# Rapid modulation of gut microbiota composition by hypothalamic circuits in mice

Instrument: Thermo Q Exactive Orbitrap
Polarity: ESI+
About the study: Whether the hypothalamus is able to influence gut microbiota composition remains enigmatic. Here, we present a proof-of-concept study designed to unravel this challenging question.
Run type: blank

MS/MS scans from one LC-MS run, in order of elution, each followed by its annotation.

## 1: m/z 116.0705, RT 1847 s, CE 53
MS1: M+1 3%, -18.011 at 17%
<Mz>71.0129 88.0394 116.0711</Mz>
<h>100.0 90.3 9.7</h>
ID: Ion C5H10NO2+, likely [M+H]+ of C5H9NO2; structure open. Estimated probability 0.94.
Assigned peaks: 71.0129 = C3H3O2+; 88.0394 = C3H6NO2+; 116.0711 = precursor

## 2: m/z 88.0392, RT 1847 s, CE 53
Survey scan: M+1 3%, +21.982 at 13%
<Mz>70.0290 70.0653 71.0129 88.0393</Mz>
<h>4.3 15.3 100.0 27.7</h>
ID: Composition C3H6NO2+; not identified further. Estimated probability 1.00.
Assigned peaks: 70.0290 = C3H4NO+; 71.0129 = C3H3O2+; 88.0393 = precursor

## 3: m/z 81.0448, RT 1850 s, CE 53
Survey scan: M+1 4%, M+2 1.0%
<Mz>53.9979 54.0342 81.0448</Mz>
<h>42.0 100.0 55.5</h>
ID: Ion C4H5N2+, likely [M+H]+ of C4H4N2; structure open. Estimated probability 0.90.
Candidates for C4H4N2 [M+H]+, with the chance of each: Pyrimidine, c1cncnc1 30%; Pyrazine, c1cnccn1 17%; Succinonitrile, N#CCCC#N 9%; Pyridazine, c1ccnnc1 8%; cyclobut-3-ene-1,2-diimine, N=c1ccc1=N 6%; something else 30%
Assigned peaks: 54.0342 = C3H4N+; 81.0448 = precursor

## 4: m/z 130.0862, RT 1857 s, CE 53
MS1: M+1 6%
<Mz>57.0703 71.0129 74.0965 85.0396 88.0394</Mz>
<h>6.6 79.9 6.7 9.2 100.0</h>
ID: Ion C6H12NO2+, likely [M+H]+ of C6H11NO2; structure open. Estimated probability 0.95.
Candidates for C6H11NO2 [M+H]+, with the chance of each: CC(C)NC(=O)C=CO (in silico) 9%; 3-propoxyprop-2-enamide, CCCOC=CC(N)=O 3%; 3-hydroxy-N-propylprop-2-enamide, CCCNC(=O)C=CO 3%; something else 85%
Assigned peaks: 57.0703 = C4H9+; 71.0129 = C3H3O2+; 74.0965 = C4H12N+; 88.0394 = C3H6NO2+

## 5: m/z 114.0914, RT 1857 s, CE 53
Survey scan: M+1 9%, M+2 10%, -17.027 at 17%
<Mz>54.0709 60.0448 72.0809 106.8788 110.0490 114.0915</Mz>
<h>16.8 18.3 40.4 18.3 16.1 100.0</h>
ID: Composition C6H12NO+; not identified further. Estimated probability 0.97.
Candidates, with the chance of each: N-acetylpyrrolidine, CC(=O)N1CCCC1 as [M+H]+ 5%; 1-(2,3-dimethylaziridin-1-yl)ethanone, CC(=O)N1C(C)C1C as [M+H]+ 4%; 1-(1-methylazetidin-1-ium-1-yl)ethanone, CC(=O)[N+]1(C)CCC1 as [M]+ 3%; something else 88%
Assigned peaks: 60.0448 = C2H6NO+; 72.0809 = C4H10N+; 114.0915 = precursor

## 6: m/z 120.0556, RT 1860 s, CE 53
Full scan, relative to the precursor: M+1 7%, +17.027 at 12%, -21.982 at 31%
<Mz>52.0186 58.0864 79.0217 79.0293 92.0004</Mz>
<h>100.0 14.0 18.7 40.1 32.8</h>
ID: Composition C6H6N3+; not identified further. Estimated probability 1.00.
Assigned peaks: 52.0186 = C3H2N+; 79.0293 = C4H3N2+

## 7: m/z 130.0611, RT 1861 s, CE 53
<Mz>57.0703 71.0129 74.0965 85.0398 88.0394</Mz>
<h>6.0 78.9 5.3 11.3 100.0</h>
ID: Ion C4H8N3O2+, likely [M+H]+ of C4H7N3O2; structure open. Estimated probability 0.98.
Assigned peaks: 71.0129 = C3H3O2+; 85.0398 = C3H5N2O+; 88.0394 = C3H6NO2+

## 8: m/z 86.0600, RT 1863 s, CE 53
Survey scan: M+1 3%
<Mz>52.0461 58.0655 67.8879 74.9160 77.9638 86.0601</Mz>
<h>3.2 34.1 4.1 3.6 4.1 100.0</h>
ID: Composition C4H8NO+; not identified further. Estimated probability 0.98.
Candidates for C4H7NO [M+H]+, with the chance of each: 1,3-dimethylaziridin-2-one, CC1C(=O)N1C 15%; 3-ethylaziridin-2-one, CCC1NC1=O 5%; something else 80%
Assigned peaks: 58.0655 = C3H8N+; 86.0601 = precursor

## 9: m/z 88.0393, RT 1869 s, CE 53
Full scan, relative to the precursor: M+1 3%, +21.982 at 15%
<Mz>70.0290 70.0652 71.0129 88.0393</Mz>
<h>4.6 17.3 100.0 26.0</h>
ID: Composition C3H6NO2+; not identified further. Estimated probability 1.00.
Assigned peaks: 70.0290 = C3H4NO+; 71.0129 = C3H3O2+; 88.0393 = precursor

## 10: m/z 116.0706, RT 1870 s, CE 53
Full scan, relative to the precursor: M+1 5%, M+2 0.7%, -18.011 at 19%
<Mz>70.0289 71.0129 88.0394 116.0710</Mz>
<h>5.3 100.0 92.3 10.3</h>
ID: Ion C5H10NO2+, likely [M+H]+ of C5H9NO2; structure open. Estimated probability 0.94.
Assigned peaks: 70.0289 = C3H4NO+; 71.0129 = C3H3O2+; 88.0394 = C3H6NO2+; 116.0710 = precursor

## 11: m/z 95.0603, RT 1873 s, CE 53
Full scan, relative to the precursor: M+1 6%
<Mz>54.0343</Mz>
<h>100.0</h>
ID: Composition C5H7N2+; not identified further. Estimated probability 1.00.
Assigned peaks: 54.0343 = C3H4N+

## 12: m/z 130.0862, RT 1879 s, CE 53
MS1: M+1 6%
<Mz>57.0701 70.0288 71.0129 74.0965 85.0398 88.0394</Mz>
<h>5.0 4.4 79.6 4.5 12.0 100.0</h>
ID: Ion C6H12NO2+, likely [M+H]+ of C6H11NO2; structure open. Estimated probability 0.95.
Candidates for C6H11NO2 [M+H]+, with the chance of each: CC(C)NC(=O)C=CO (in silico) 9%; 3-propoxyprop-2-enamide, CCCOC=CC(N)=O 3%; 3-hydroxy-N-propylprop-2-enamide, CCCNC(=O)C=CO 3%; something else 85%
Assigned peaks: 57.0701 = C4H9+; 70.0288 = C3H4NO+; 71.0129 = C3H3O2+; 74.0965 = C4H12N+; 88.0394 = C3H6NO2+

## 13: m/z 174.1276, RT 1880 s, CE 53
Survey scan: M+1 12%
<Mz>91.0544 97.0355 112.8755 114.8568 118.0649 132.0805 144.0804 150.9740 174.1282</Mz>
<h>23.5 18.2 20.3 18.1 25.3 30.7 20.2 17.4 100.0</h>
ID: Composition C12H16N+; not identified further. Estimated probability 1.00.
Candidates for C12H15N [M+H]+, with the chance of each: 2,2,4-Trimethyl-1,2-dihydroquinoline, CC1=CC(C)(C)Nc2ccccc21 45%; something else 55%
Assigned peaks: 91.0544 = C7H7+; 118.0649 = C8H8N+; 132.0805 = C9H10N+; 144.0804 = C10H10N+; 174.1282 = precursor

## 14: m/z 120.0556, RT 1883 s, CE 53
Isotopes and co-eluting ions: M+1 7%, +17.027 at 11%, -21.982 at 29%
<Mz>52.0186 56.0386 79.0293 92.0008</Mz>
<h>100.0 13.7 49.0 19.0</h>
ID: Composition C6H6N3+; not identified further. Estimated probability 1.00.
Assigned peaks: 52.0186 = C3H2N+; 79.0293 = C4H3N2+

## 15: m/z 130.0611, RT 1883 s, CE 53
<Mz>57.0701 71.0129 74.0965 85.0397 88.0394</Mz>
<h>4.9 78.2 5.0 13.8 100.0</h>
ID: Ion C4H8N3O2+, likely [M+H]+ of C4H7N3O2; structure open. Estimated probability 0.98.
Assigned peaks: 71.0129 = C3H3O2+; 85.0397 = C3H5N2O+; 88.0394 = C3H6NO2+

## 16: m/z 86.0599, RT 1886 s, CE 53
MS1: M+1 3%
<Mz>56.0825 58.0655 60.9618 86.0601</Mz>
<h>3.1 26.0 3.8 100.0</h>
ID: Composition C4H8NO+; not identified further. Estimated probability 0.99.
Candidates for C4H7NO [M+H]+, with the chance of each: 1,3-dimethylaziridin-2-one, CC1C(=O)N1C 9%; 3-ethylaziridin-2-one, CCC1NC1=O 4%; something else 87%
Assigned peaks: 58.0655 = C3H8N+; 86.0601 = precursor

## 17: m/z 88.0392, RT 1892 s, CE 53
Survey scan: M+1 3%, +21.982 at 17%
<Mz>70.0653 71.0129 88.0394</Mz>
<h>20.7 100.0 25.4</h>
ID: Composition C3H6NO2+; not identified further. Estimated probability 1.00.
Assigned peaks: 71.0129 = C3H3O2+; 88.0394 = precursor

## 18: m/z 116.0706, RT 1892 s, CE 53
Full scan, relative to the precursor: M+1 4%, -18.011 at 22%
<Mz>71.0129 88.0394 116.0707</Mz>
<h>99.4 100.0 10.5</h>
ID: Ion C5H10NO2+, likely [M+H]+ of C5H9NO2; structure open. Estimated probability 0.94.
Assigned peaks: 71.0129 = C3H3O2+; 88.0394 = C3H6NO2+; 116.0707 = precursor

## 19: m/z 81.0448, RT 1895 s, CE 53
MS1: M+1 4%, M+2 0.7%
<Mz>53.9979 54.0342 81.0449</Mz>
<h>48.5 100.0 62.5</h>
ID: Ion C4H5N2+, likely [M+H]+ of C4H4N2; structure open. Estimated probability 0.90.
Candidates for C4H4N2 [M+H]+, with the chance of each: Pyrimidine, c1cncnc1 30%; Pyrazine, c1cnccn1 17%; Succinonitrile, N#CCCC#N 9%; Pyridazine, c1ccnnc1 8%; cyclobut-3-ene-1,2-diimine, N=c1ccc1=N 6%; something else 30%
Assigned peaks: 54.0342 = C3H4N+; 81.0449 = precursor

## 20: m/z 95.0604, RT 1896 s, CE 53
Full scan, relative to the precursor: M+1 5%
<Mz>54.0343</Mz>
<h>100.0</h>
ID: Composition C5H7N2+; not identified further. Estimated probability 1.00.
Assigned peaks: 54.0343 = C3H4N+

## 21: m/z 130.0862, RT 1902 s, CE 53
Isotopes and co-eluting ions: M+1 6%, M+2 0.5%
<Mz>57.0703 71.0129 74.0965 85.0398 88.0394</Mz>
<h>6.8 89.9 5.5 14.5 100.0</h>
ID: Composition C6H12NO2+; not identified further. Estimated probability 1.00.
Assigned peaks: 57.0703 = C4H9+; 71.0129 = C3H3O2+; 74.0965 = C4H12N+; 88.0394 = C3H6NO2+

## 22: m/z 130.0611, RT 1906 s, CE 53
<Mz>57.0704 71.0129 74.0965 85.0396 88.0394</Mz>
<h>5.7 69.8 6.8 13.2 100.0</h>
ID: Ion C4H8N3O2+, likely [M+H]+ of C4H7N3O2; structure open. Estimated probability 0.98.
Assigned peaks: 71.0129 = C3H3O2+; 85.0396 = C3H5N2O+; 88.0394 = C3H6NO2+
